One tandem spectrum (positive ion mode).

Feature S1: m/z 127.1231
strong (>30%): 82.075 99.092 [C5H11N2+ loss of C2H4]
medium (5-30%): 70.026 98.037
weak (<5%): 70.997 86.041 100.079 110.051
Interpretation: The ion is C7H15N2+. Elutes at 19.1 min.

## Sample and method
Sample origin: Trichophyton erinacei
MS platform: Orbitrap Fusion
Sample: material: culture broth extract; extract: HP-20 resin, acetone eluate; strain: IMI 101051; medium: Sabouraud dextrose broth
Dataset: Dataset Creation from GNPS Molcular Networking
